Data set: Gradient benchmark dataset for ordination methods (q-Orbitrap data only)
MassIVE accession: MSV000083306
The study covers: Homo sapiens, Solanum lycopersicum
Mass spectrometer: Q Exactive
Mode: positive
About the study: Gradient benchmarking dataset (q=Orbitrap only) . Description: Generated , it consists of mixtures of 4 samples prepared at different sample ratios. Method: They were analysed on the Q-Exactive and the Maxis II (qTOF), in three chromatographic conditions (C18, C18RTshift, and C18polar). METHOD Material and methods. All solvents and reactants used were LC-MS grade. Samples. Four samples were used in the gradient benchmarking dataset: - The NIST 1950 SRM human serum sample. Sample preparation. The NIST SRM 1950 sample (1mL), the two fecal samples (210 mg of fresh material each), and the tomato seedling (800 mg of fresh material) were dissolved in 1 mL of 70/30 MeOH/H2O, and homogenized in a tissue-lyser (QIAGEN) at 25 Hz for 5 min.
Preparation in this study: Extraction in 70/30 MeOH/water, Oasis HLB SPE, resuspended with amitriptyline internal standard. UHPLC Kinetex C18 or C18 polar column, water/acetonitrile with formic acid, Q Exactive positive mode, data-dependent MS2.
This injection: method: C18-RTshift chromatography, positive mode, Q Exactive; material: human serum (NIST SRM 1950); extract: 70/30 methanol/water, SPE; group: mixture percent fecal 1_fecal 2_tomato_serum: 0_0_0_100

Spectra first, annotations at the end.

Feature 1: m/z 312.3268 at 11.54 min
312.3272 100 C20H42NO+ (precursor)
256.2632 2 C16H34NO+
212.9071 3
102.0917 8 C5H12NO+
91.9080 3
91.9027 3
88.0759 11 C4H10NO+
74.0605 4 C3H8NO+
73.0289 3
71.0861 4 C5H11+
Feature 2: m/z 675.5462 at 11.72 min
338.3423 10 C22H44NO+
321.3161 4
303.3051 2
184.0736 100 C5H15NO4P+
125.0000 13 C2H6O4P+
104.1071 2
95.0856 2
91.9054 2
86.0967 23 C5H12N+
83.0857 2
Feature 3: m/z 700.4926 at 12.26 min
571.4722 100 C37H63O4+
121.1014 10 C9H13+
119.0860 8 C9H11+
112.9998 9 CH6O4P+
97.1015 17 C7H13+
95.0857 12 C7H11+
93.0701 20 C7H9+
83.0857 14 C6H11+
81.0703 18 C6H9+
79.0544 13 C6H7+

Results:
1 (312.3268): Ion C20H42NO+, likely [M+H]+ of C20H41NO; structure open. Estimated probability 0.91.
Possible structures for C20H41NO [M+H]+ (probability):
- 4-hexadecylmorpholine, CCCCCCCCCCCCCCCCN1CCOCC1 0.16
- Icosanamide, CCCCCCCCCCCCCCCCCCCC(N)=O 0.14
- N-butylhexadecanamide, CCCCCCCCCCCCCCCC(=O)NCCCC 0.03
- none of these 0.67
2 (675.5462): SM 32:1;O2, C37H75N2O6P, [M+H]+; sphingomyelin by its class-specific fragments.
3 (700.4926): Ion C38H71NO8P+, likely [M+NH4]+ of C38H67O8P; structure open.
Possible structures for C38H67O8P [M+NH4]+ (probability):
- CCC=CCC=CCC=CCCCCCCCC(=O)OC(COC(=O)CCCCCCCC=CCCCCCC)COP(=O)(O)OC 0.28
- CCC=CCC=CCC=CCCCCCC(=O)OC(COC(=O)CCCCCCCC=CCCCCCCCC)COP(=O)(O)OC 0.22
- CCC=CCC=CCC=CCCCCCCCCCC(=O)OC(COC(=O)CCCCCCCC=CCCCC)COP(=O)(O)OC 0.06
- none of these 0.44
